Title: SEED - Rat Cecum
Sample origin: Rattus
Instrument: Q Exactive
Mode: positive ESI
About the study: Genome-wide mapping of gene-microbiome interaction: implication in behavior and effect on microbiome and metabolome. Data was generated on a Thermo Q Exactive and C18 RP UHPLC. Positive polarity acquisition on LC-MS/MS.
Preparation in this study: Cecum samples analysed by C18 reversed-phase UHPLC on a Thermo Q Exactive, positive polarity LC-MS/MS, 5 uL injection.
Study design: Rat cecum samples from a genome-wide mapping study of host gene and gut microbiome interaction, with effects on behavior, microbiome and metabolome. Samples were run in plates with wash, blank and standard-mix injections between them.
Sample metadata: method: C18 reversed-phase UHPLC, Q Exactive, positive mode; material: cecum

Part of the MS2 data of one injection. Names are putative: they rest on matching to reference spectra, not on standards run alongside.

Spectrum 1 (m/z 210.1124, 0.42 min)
peakList = {210.1113: (100.0, "precursor"), 110.0599: (52.7, "C6H8NO+"), 101.0596: (49.6, "C5H9O2+"), 55.0547: (28.4, "C4H7+"), 114.0660: 18.0, 84.0807: (17.6, "C5H10N+"), 109.0757: 15.6, 70.0654: (14.3, "C4H8N+"), 164.0704: (14.3, "C9H10NO2+ (loss of C2H6O)"), 192.0652: 13.5, 182.0813: (12.5, "C9H12NO3+ (loss of C2H4)"), 150.0549: (12.2, "C8H8NO2+ (loss of C3H8O)"), 193.0974: 11.7, 152.0703: (10.2, "C8H10NO2+ (loss of C3H6O)"), 83.0492: (9.5, "C5H7O+"), 96.0443: (9.4, "C5H6NO+"), 121.0649: (9.0, "C8H9O+ (loss of C3H7NO2)"), 110.0716: 8.7}
Annotation: Ion formula C11H16NO3+; adduct and structure open. Estimated probability 0.99.
Candidates for C11H15NO3 [M+H]+, with the chance of each: 5-(4-methyl-2-oxo-1-pyridinyl)pentanoic acid, Cc1ccn(CCCCC(=O)O)c(=O)c1, p=6%; 5-(3-methyl-2-oxo-1-pyridinyl)pentanoic acid, Cc1cccn(CCCCC(=O)O)c1=O, p=4%; not listed, p=90%

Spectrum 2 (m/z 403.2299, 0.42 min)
peakList = {72.0810: (100.0, "C4H10N+"), 403.2315: (98.1, "precursor"), 175.1188: (62.7, "C6H15N4O2+"), 70.0654: (37.8, "C4H8N+"), 84.0807: (34.9, "C5H10N+"), 129.1023: (28.8, "C6H13N2O+"), 86.0965: (28.5, "C5H12N+"), 116.0704: (22.3, "C5H10NO2+"), 158.0922: (12.6, "C6H12N3O2+"), 257.1610: (10.6, "C11H21N4O3+"), 142.0974: (9.2, "C6H12N3O+"), 115.0862: (7.7, "C5H11N2O+"), 113.0703: (7.3, "C5H9N2O+"), 288.2037: 6.7, 309.7750: 6.5, 147.1127: (6.1, "C6H15N2O2+"), 102.0549: (5.8, "C4H8NO2+"), 119.8341: 5.8}
Annotation: C16H31N6O6+; most likely C16H30N6O6 as [M+H]+. No structure assigned. Estimated probability 0.95.

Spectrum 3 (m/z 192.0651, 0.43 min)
peakList = {192.0651: (100.0, "precursor"), 136.0757: (8.5, "C8H10NO+ (loss of C2O2)"), 84.0808: 4.5, 164.0700: (4.4, "C9H10NO2+ (loss of CO)"), 122.0601: (3.2, "C7H8NO+ (loss of C3H2O2)"), 146.0966: 2.0, 70.0652: 2.0, 146.0603: (1.9, "C9H8NO+ (loss of CH2O2)"), 165.0540: (1.5, "C9H9O3+ (loss of HCN)"), 122.0708: 1.4, 102.0369: 1.4, 136.0843: 1.3, 122.0962: 1.3, 128.0530: 1.2, 146.0276: 1.1, 174.0553: (1.1, "C10H8NO2+ (loss of H2O)"), 176.0699: 1.1, 148.1120: 1.0}
Annotation: Ion formula C10H10NO3+; adduct and structure open. Estimated probability 1.00.

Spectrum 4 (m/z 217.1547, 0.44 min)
peakList = {72.0810: (100.0, "C4H10N+"), 84.0808: (31.4, "C5H10N+"), 200.1278: (19.7, "C10H18NO3+ (loss of NH3)"), 129.1021: (15.0, "C6H13N2O+ (loss of C4H8O2)"), 101.0595: (14.4, "C5H9O2+"), 130.0862: (12.1, "C6H12NO2+ (loss of C4H9NO)"), 217.1549: (9.6, "precursor"), 154.1226: (9.3, "C9H16NO+ (loss of CH5NO2)"), 55.0547: (7.8, "C4H7+"), 118.0860: (6.8, "C5H12NO2+ (loss of C5H9NO)"), 174.1026: 5.7, 86.0965: (5.2, "C5H12N+"), 128.1068: (5.0, "C7H14NO+ (loss of C3H7NO2)"), 182.1173: (5.0, "C10H16NO2+ (loss of H2O + NH3)"), 70.0653: (4.8, "C4H8N+"), 98.0961: (4.3, "C6H12N+"), 100.0755: (4.3, "C5H10NO+"), 147.1128: (4.2, "C6H15N2O2+ (loss of C4H6O)")}
Annotation: C10H21N2O3+; most likely C10H20N2O3 as [M+H]+. No structure assigned. Estimated probability 0.97.

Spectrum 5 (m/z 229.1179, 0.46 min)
peakList = {229.1179: (100.0, "precursor"), 86.0964: (37.1, "C5H12N+"), 70.0654: (26.3, "C4H8N+"), 72.0809: (25.6, "C4H10N+"), 84.0808: (20.4, "C5H10N+"), 182.1169: 18.8, 183.1112: 17.0, 184.0958: (14.1, "C9H14NO3+ (loss of CH3NO)"), 55.0546: (8.6, "C4H7+"), 100.0753: (8.6, "C5H10NO+"), 81.0334: (8.6, "C5H5O+"), 114.0658: 8.2, 102.0548: (8.0, "C4H8NO2+"), 211.1072: (7.9, "C10H15N2O3+ (loss of H2O)"), 83.0603: (7.7, "C4H7N2+"), 108.0443: (7.6, "C6H6NO+"), 142.0860: (7.1, "C7H12NO2+ (loss of C3H5NO2)"), 129.1019: (6.6, "C6H13N2O+")}
Annotation: Ion formula C10H17N2O4+; adduct and structure open. Class: Carboxylic acids and derivatives. Estimated probability 0.99.

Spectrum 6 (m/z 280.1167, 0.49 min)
peakList = {84.0808: (100.0, "C5H10N+"), 234.1121: (82.2, "C13H16NO3+ (loss of CH2O2)"), 262.1070: (55.9, "C14H16NO4+ (loss of H2O)"), 120.0806: (55.3, "C8H10N+"), 280.1173: (50.4, "precursor"), 176.0703: (29.8, "C10H10NO2+"), 132.0806: (27.8, "C9H10N+"), 131.0576: 21.4, 91.0541: (20.1, "C7H7+"), 216.1018: (18.1, "C13H14NO2+ (loss of CH2O2 + H2O)"), 70.0653: (16.8, "C4H8N+"), 156.0806: (16.7, "C11H10N+"), 130.0651: (16.0, "C9H8N+"), 198.0913: (13.7, "C13H12NO+ (loss of CH6O4)"), 144.0801: (12.7, "C10H10N+"), 235.1077: 11.0, 143.1173: 10.8, 87.0316: 10.6}
Annotation: Ion formula C14H18NO5+; adduct and structure open. Class: Carboxylic acids and derivatives. Estimated probability 0.99.

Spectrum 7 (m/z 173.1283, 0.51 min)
peakList = {86.0964: (100.0, "C5H12N+ (loss of C3H5NO2)"), 101.0597: (86.8, "C5H9O2+ (loss of C3H8N2)"), 100.0755: (61.5, "C5H10NO+ (loss of C3H7NO)"), 128.1068: (58.6, "C7H14NO+ (loss of CH3NO)"), 87.0552: (49.9, "C3H7N2O+ (loss of C5H10O)"), 116.0706: (35.0, "C5H10NO2+ (loss of C3H7N)"), 173.1278: (32.2, "precursor"), 55.0546: (28.1, "C4H7+"), 70.0653: (26.8, "C4H8N+"), 84.0808: (26.5, "C5H10N+ (loss of C3H7NO2)"), 60.0448: (26.3, "C2H6NO+"), 156.1021: (24.2, "C8H14NO2+ (loss of NH3)"), 74.0966: (24.0, "C4H12N+ (loss of C4H5NO2)"), 114.0910: (23.6, "C6H12NO+ (loss of C2H5NO)"), 74.0601: (20.1, "C3H8NO+ (loss of C5H9NO)"), 72.0810: (19.6, "C4H10N+"), 146.0599: 17.2, 156.1380: 17.0}
Annotation: Ion formula C8H17N2O2+; adduct and structure open. Estimated probability 1.00.

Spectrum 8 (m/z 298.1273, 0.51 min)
peakList = {234.1121: (100.0, "C13H16NO3+ (loss of CH2O2 + H2O)"), 192.1017: (94.4, "C11H14NO2+"), 262.1070: (79.2, "C14H16NO4+ (loss of 2 H2O)"), 280.1166: (69.8, "C14H18NO5+ (loss of H2O)"), 120.0808: (45.2, "C8H10N+"), 132.0807: (36.7, "C9H10N+"), 226.0684: 28.8, 84.0809: (24.9, "C5H10N+"), 193.1058: 22.1, 131.0575: 19.9, 70.0654: (18.6, "C4H8N+"), 210.1126: (16.6, "C11H16NO3+ (loss of C3H4O3)"), 130.0650: (16.2, "C9H8N+"), 91.0542: (13.9, "C7H7+"), 126.0550: (13.8, "C6H8NO2+"), 216.1018: (13.6, "C13H14NO2+ (loss of CH6O4)"), 72.0809: (13.5, "C4H10N+"), 166.0861: (12.1, "C9H12NO2+")}
Annotation: C14H20NO6+; most likely C14H19NO6 as [M+H]+. No structure assigned. Estimated probability 0.90.
Candidates for C14H19NO6 [M+H]+, with the chance of each: O=C(O)C(Cc1ccccc1)NCC(=O)C(O)C(O)CO, p=22%; O=C(O)C(Cc1ccccc1)NCC1(O)OCC(O)C1O, p=18%; O=CC(NC(Cc1ccccc1)C(=O)O)C(O)C(O)CO (in silico), p=3%; not listed, p=57%

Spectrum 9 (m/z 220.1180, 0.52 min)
peakList = {90.0549: (100.0, "C3H8NO2+"), 202.1069: (32.2, "C9H16NO4+ (loss of H2O)"), 220.1178: (27.1, "precursor"), 184.0966: (23.1, "C9H14NO3+ (loss of 2 H2O)"), 116.0340: (18.3, "C4H6NO3+"), 124.0755: (12.3, "C7H10NO+ (loss of C2H8O4)"), 98.0235: (9.6, "C4H4NO2+"), 72.0445: (9.5, "C3H6NO+"), 85.0648: (9.3, "C5H9O+"), 60.0448: 8.3, 86.0965: (8.1, "C5H12N+"), 142.0860: (7.7, "C7H12NO2+ (loss of C2H6O3)"), 103.0752: (7.7, "C5H11O2+"), 202.1430: 5.9, 132.1017: 5.8, 95.0490: (4.8, "C6H7O+"), 69.0701: (4.4, "C5H9+"), 174.0909: 4.4}
Annotation: Neutral formula C9H17NO5 ([M+H]+); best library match pantothenic acid, SMILES CC(C)(CO)C(O)C(O)=NCCC(=O)O.

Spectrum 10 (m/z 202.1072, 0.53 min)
peakList = {202.1072: (100.0, "precursor"), 86.0964: (37.2, "C5H12N+"), 142.0861: (35.3, "C7H12NO2+ (loss of C2H4O2)"), 184.0966: (33.2, "C9H14NO3+ (loss of H2O)"), 124.0756: (30.9, "C7H10NO+ (loss of C2H6O3)"), 98.0235: (28.7, "C4H4NO2+"), 116.0341: (25.6, "C4H6NO3+ (loss of C5H10O)"), 156.1380: 19.5, 146.0812: (17.3, "C6H12NO3+ (loss of C3H4O)"), 173.1283: 13.5, 73.0286: (13.4, "C3H5O2+"), 160.0969: (12.5, "C7H14NO3+ (loss of C2H2O)"), 100.0393: (12.4, "C4H6NO2+"), 95.0489: (10.1, "C6H7O+"), 72.0811: (9.8, "C4H10N+"), 72.0447: (8.6, "C3H6NO+"), 69.0702: (8.3, "C5H9+"), 70.0291: (7.6, "C3H4NO+")}
Annotation: Ion formula C9H16NO4+; adduct and structure open. Estimated probability 1.00. Possibly an in-source product of 9.

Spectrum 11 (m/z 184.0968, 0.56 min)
peakList = {124.0755: (100.0, "C7H10NO+ (loss of C2H4O2)"), 184.0959: (96.9, "precursor"), 86.0964: (56.9, "C5H12N+ (loss of C4H2O3)"), 166.0864: (23.3, "C9H12NO2+ (loss of H2O)"), 142.0858: (20.7, "C7H12NO2+ (loss of C2H2O)"), 95.0490: (19.3, "C6H7O+ (loss of C3H7NO2)"), 166.0502: 12.9, 138.0916: (11.9, "C8H12NO+ (loss of CH2O2)"), 113.0599: (11.1, "C6H9O2+ (loss of C3H5NO)"), 166.0984: 9.4, 72.0812: (5.8, "C4H10N+"), 137.0711: 5.5, 84.9599: 4.4, 70.0656: (4.3, "C4H8N+"), 69.0702: 3.9, 57.0704: 3.5, 71.0494: 3.3, 84.0445: 3.0}
Annotation: Ion formula C9H14NO3+; adduct and structure open. Estimated probability 1.00. May be an in-source fragment of 9.

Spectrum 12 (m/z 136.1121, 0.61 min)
peakList = {136.1119: (100.0, "precursor"), 91.0541: (15.2, "C7H7+ (loss of C2H7N)"), 119.0490: 7.4, 121.0885: (6.1, "C8H11N+•"), 118.0650: 4.9, 119.0351: 1.5, 110.0350: 1.4, 94.0651: (0.7, "C6H8N+ (loss of C3H6)"), 117.9594: 0.7, 109.0646: 0.7, 92.0575: 0.5}
Annotation: Ion formula C9H14N+; adduct and structure open. Estimated probability 1.00.

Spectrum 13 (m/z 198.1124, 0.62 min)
peakList = {198.1119: (100.0, "precursor"), 138.0911: (49.0, "C8H12NO+ (loss of C2H4O2)"), 152.1068: (18.8, "C9H14NO+ (loss of CH2O2)"), 180.1012: (5.7, "C10H14NO2+ (loss of H2O)"), 112.0755: (3.9, "C6H10NO+ (loss of C4H6O2)"), 86.0963: (3.9, "C5H12N+"), 100.0754: (3.4, "C5H10NO+ (loss of C5H6O2)"), 84.0443: (2.9, "C4H6NO+"), 81.0335: (2.7, "C5H5O+"), 84.0809: (2.6, "C5H10N+"), 74.0963: (2.4, "C4H12N+"), 72.0807: 1.8, 139.0945: 1.0, 110.0960: 1.0}
Annotation: Ion formula C10H16NO3+; adduct and structure open. Estimated probability 1.00.

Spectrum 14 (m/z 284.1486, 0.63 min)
peakList = {266.1379: (100.0, "C14H20NO4+ (loss of H2O)"), 105.0698: (38.8, "C8H9+"), 134.0965: (30.6, "C9H12N+"), 110.0710: 6.8, 284.1481: (5.4, "precursor"), 84.0811: (5.3, "C5H10N+"), 248.1285: (5.1, "C14H18NO3+ (loss of 2 H2O)"), 267.0673: 4.4, 267.1426: 3.9, 86.0959: 3.2, 106.0726: 3.1, 102.1005: 3.0, 58.9450: 3.0, 104.1144: 3.0, 96.0449: 2.9, 90.0111: 2.9, 55.0832: 2.4}
Annotation: C14H22NO5+; most likely C14H21NO5 as [M+H]+. No structure assigned. Estimated probability 0.97.
Candidates for C14H21NO5 [M+H]+, with the chance of each: 3,4,5,6-tetrahydroxy-2-(2-phenylethylamino)hexanal, O=CC(NCCc1ccccc1)C(O)C(O)C(O)CO, p=14%; OCC1OC(O)(CNCCc2ccccc2)C(O)C1O (in silico), p=5%; OC1COC(O)(CNCCc2ccccc2)C(O)C1O (in silico), p=5%; OCC1(O)OC(CNCCc2ccccc2)C(O)C1O, p=3%; not listed, p=73%

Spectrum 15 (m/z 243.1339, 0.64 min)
peakList = {86.0964: (100.0, "C5H12N+"), 84.0444: (64.6, "C4H6NO+"), 132.1016: (55.5, "C6H14NO2+"), 197.1282: (44.0, "C10H17N2O2+ (loss of CH2O2)"), 243.1333: (37.3, "precursor"), 83.0604: (18.2, "C4H7N2+"), 84.0807: (11.9, "C5H10N+"), 129.0655: (9.5, "C5H9N2O2+"), 129.1022: (7.0, "C6H13N2O+"), 70.0653: (6.6, "C4H8N+"), 141.0656: 3.9, 156.1380: 3.3, 196.1445: 3.2, 225.1239: 2.5, 98.0964: 2.4, 227.2115: 2.1}
Annotation: Ion formula C11H19N2O4+; adduct and structure open. Estimated probability 1.00.

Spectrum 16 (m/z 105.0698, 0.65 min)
peakList = {105.0698: (100.0, "precursor"), 79.0543: (25.0, "C6H7+ (loss of C2H2)"), 103.0541: 18.7, 95.0490: 3.3, 53.0390: (1.3, "C4H5+ (loss of C4H4)"), 80.0577: 0.8, 60.0812: 0.6}
Annotation: Ion formula C8H9+; adduct and structure open. Possibly formed in the source. Estimated probability 1.00.

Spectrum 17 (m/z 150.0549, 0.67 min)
peakList = {150.0549: (100.0, "precursor"), 122.0597: (12.2, "C7H8NO+ (loss of CO)"), 90.9033: 4.4, 122.0192: 1.8, 95.0489: (1.8, "C6H7O+ (loss of C2HNO)"), 121.0277: (1.5, "C7H5O2+ (loss of CH3N)"), 133.0286: (1.4, "C8H5O2+ (loss of NH3)"), 121.0641: 1.3, 99.0033: 1.2, 123.0432: (1.0, "C7H7O2+ (loss of HCN)"), 93.0699: 0.9, 94.0653: (0.9, "C6H8N+ (loss of C2O2)"), 131.9299: 0.9, 113.9636: 0.8, 56.0499: 0.8}
Annotation: Ion formula C8H8NO2+; adduct and structure open. Estimated probability 1.00.

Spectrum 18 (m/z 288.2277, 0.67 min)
peakList = {116.1068: (100.0, "C6H14NO+"), 133.1334: (65.9, "C6H17N2O+"), 128.1066: (46.9, "C7H14NO+"), 86.0965: (35.0, "C5H12N+"), 288.2285: (30.5, "precursor"), 98.0965: (27.7, "C6H12N+"), 70.0654: (9.3, "C4H8N+"), 72.0811: (8.3, "C4H10N+"), 175.1187: 8.0, 90.9768: 6.4, 158.0917: (5.9, "C6H12N3O2+"), 84.0810: (5.7, "C5H10N+"), 242.1507: 5.1, 243.7279: 5.0, 140.1669: 4.5, 274.8896: 4.4, 88.8975: 4.1}
Annotation: C14H30N3O3+; most likely C14H29N3O3 as [M+H]+. No structure assigned. Estimated probability 0.94.

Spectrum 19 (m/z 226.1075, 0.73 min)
peakList = {226.1072: (100.0, "precursor"), 126.0548: (46.2, "C6H8NO2+"), 101.0596: (18.6, "C5H9O2+"), 55.0547: (11.5, "C4H7+"), 83.0492: (5.2, "C5H7O+"), 82.0651: (5.0, "C5H8N+"), 208.0967: (4.9, "C11H14NO3+ (loss of H2O)"), 127.0387: (3.0, "C6H7O3+ (loss of C5H9NO)"), 166.0858: (1.9, "C9H12NO2+ (loss of C2H4O2)"), 59.0495: 1.6, 127.0584: 1.2, 100.0756: 1.1}
Annotation: C11H16NO4+; most likely C11H15NO4 as [M+H]+. No structure assigned. Estimated probability 0.95.
Candidates for C11H15NO4 [M+H]+, with the chance of each: 5-(3-hydroxy-2-methyl-4-oxo-1-pyridinyl)pentanoic acid, Cc1c(O)c(=O)ccn1CCCCC(=O)O, p=17%; Cc1cc(O)cc(=O)n1CCCCC(=O)O (in silico), p=6%; not listed, p=77%

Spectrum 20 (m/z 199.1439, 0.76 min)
peakList = {199.1438: (100.0, "precursor"), 74.0966: (36.1, "C4H12N+"), 138.0913: (19.5, "C8H12NO+ (loss of C2H7NO)"), 72.0810: (19.0, "C4H10N+"), 100.0754: (13.9, "C5H10NO+ (loss of C5H9NO)"), 82.0653: (5.8, "C5H8N+"), 86.0965: (5.7, "C5H12N+"), 154.0858: (3.6, "C8H12NO2+ (loss of C2H7N)"), 136.0755: (2.8, "C8H10NO+ (loss of C2H9NO)"), 136.0442: 2.7, 70.0654: (2.5, "C4H8N+"), 161.8055: 2.5, 138.0454: 2.2}
Annotation: Ion formula C10H19N2O2+; adduct and structure open. Estimated probability 0.99.

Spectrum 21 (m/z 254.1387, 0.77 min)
peakList = {236.1282: (100.0, "C13H18NO3+ (loss of H2O)"), 105.0699: (71.9, "C8H9+"), 140.0340: (25.7, "C6H6NO3+"), 254.1384: (19.7, "precursor"), 134.0962: (18.8, "C9H12N+"), 166.0862: (17.8, "C9H12NO2+ (loss of C4H8O2)"), 60.0448: (9.8, "C2H6NO+"), 120.0807: (9.2, "C8H10N+"), 160.0761: (6.0, "C10H10NO+ (loss of C3H10O3)"), 155.1489: 5.2, 84.0806: (5.1, "C5H10N+"), 240.7558: 4.9, 84.8869: 4.7}
Annotation: C13H20NO4+; most likely C13H19NO4 as [M+H]+. No structure assigned. Estimated probability 0.95.

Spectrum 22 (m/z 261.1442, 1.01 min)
peakList = {86.0964: (100.0, "C5H12N+"), 132.1019: (59.5, "C6H14NO2+"), 84.0444: (36.7, "C4H6NO+"), 198.1126: (16.1, "C10H16NO3+ (loss of CH5NO2)"), 261.1456: (12.8, "precursor"), 130.0500: (10.7, "C5H8NO3+"), 244.1184: (10.1, "C11H18NO5+ (loss of NH3)"), 142.0502: (3.1, "C6H8NO3+"), 86.0603: (2.6, "C4H8NO+"), 129.1022: 2.1}
Annotation: Putatively gamma-Glutamylleucine (C11H20N2O5, [M+H]+): CC(C)CC(N=C(O)CCC(N)C(=O)O)C(=O)O No standard was run, so an isomer is possible.

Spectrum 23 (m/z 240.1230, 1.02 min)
peakList = {240.1227: (100.0, "precursor"), 140.0704: (66.5, "C7H10NO2+"), 101.0596: (24.3, "C5H9O2+"), 55.0547: (15.8, "C4H7+"), 181.0475: 4.9, 83.0494: (4.0, "C5H7O+"), 125.0471: 3.1, 156.0304: 2.7, 69.0836: 2.2}
Annotation: Ion formula C12H18NO4+; adduct and structure open. Estimated probability 0.99.
Candidates for C12H17NO4 [M+H]+, with the chance of each: CCc1c(O)c(=O)ccn1CCCCC(=O)O (in silico), p=17%; not listed, p=83%

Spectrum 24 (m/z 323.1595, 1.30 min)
peakList = {144.0808: (100.0, "C10H10N+"), 120.0808: (16.0, "C8H10N+"), 166.0862: (13.2, "C9H12NO2+"), 185.1074: (13.0, "C12H13N2+"), 305.1478: 11.2, 276.1230: (10.8, "C15H18NO4+ (loss of CH5NO)"), 288.1206: 9.1, 119.0588: 8.2, 285.1677: 6.9}
Annotation: C16H23N2O5+; most likely C16H22N2O5 as [M+H]+. No structure assigned. Estimated probability 0.94.
Candidates for C16H22N2O5 [M+H]+, with the chance of each: OCC1OC(O)C(NCCc2c[nH]c3ccccc23)C(O)C1O (in silico), p=7%; NCCc1cn(C2OC(CO)C(O)C(O)C2O)c2ccccc12, p=6%; OCC1OC(NCCc2c[nH]c3ccccc23)C(O)C(O)C1O (in silico), p=3%; not listed, p=84%

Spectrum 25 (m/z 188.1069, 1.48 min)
peakList = {188.1066: (100.0, "precursor"), 170.0965: (39.7, "C12H12N+ (loss of H2O)"), 101.0598: 27.8, 88.1123: 22.2, 146.0601: (22.1, "C9H8NO+ (loss of C3H6)"), 170.0600: 20.3, 146.0962: (19.9, "C10H12N+ (loss of C2H2O)"), 144.0808: (19.8, "C10H10N+ (loss of C2H4O)"), 100.0757: (12.2, "C5H10NO+ (loss of C7H4)"), 88.0217: 9.3, 155.0728: (7.8, "C11H9N+•"), 72.0811: (7.3, "C4H10N+"), 170.1534: 6.6, 171.1002: 6.3, 179.8713: 5.8, 55.0545: (5.3, "C4H7+"), 118.0651: (5.2, "C8H8N+ (loss of C4H6O)"), 99.1270: 5.1}
Annotation: Ion formula C12H14NO+; adduct and structure open. Estimated probability 1.00.

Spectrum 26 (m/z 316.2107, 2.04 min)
peakList = {102.0911: (100.0, "C5H12NO+"), 316.2114: (39.0, "precursor"), 123.1166: (19.3, "C9H15+"), 158.0437: (17.1, "C6H8NO4+"), 86.0965: (14.0, "C5H12N+"), 182.0425: 5.0, 217.0975: 3.8, 84.0801: 3.6, 107.8652: 3.6, 68.9889: 3.5, 62.0602: 3.2, 114.0722: 3.2}
Annotation: C16H30NO5+; most likely C16H29NO5 as [M+H]+. No structure assigned. Estimated probability 0.93.
Candidates for C16H29NO5 [M+H]+, with the chance of each: COC(=O)CCC(=O)OCCN1C(C)(C)CC(O)CC1(C)C, p=10%; CC1(C)CC(OC(=O)CCCC(=O)O)CC(C)(C)N1CCO (in silico), p=4%; COC(=O)CCC(=O)OC1CC(C)(C)N(CCO)C(C)(C)C1 (in silico), p=4%; not listed, p=82%

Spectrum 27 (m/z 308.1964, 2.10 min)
peakList = {84.0808: (100.0, "C5H10N+"), 176.0710: (25.3, "C10H10NO2+"), 263.1386: (17.2, "C14H19N2O3+ (loss of C2H7N)"), 308.1964: (16.3, "precursor"), 86.0965: (8.9, "C5H12N+"), 72.0810: (7.0, "C4H10N+"), 132.0809: (5.4, "C9H10N+"), 70.0654: (5.2, "C4H8N+"), 289.9405: 5.0, 110.1392: 4.6, 287.3371: 4.5, 52.9416: 4.1}
Annotation: Ion formula C16H26N3O3+; adduct and structure open. Estimated probability 0.98.

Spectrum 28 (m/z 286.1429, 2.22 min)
peakList = {286.1436: (100.0, "precursor"), 186.0909: (49.0, "C12H12NO+"), 101.0596: (8.7, "C5H9O2+"), 84.0809: (7.9, "C5H10N+"), 55.0548: (7.8, "C4H7+"), 86.0963: (6.7, "C5H12N+"), 70.0652: (6.6, "C4H8N+"), 173.0887: 5.8, 103.9338: 5.5, 90.0356: 5.0, 85.9341: 4.9}
Annotation: Ion formula C17H20NO3+; adduct and structure open. Estimated probability 1.00.

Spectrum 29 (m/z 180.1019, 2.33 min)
peakList = {80.0495: (100.0, "C5H6N+"), 180.1015: (87.5, "precursor"), 101.0595: (47.5, "C5H9O2+ (loss of C5H5N)"), 55.0547: (31.6, "C4H7+"), 83.0492: (16.0, "C5H7O+ (loss of C5H7NO)"), 56.9651: 13.2, 94.0651: (13.0, "C6H8N+ (loss of C4H6O2)"), 150.0912: (12.2, "C9H12NO+ (loss of CH2O)"), 120.0804: (10.0, "C8H10N+ (loss of C2H4O2)"), 59.0494: (6.4, "C3H7O+"), 97.9911: 6.1, 116.0015: 5.6, 116.9716: 5.2, 140.0677: 2.4}
Annotation: Ion formula C10H14NO2+; adduct and structure open. Estimated probability 1.00.
Candidates for C10H14NO2 [M]+, with the chance of each: carboxybutylpyridinium, O=C(O)CCCC[n+]1ccccc1, p=29%; not listed, p=71%
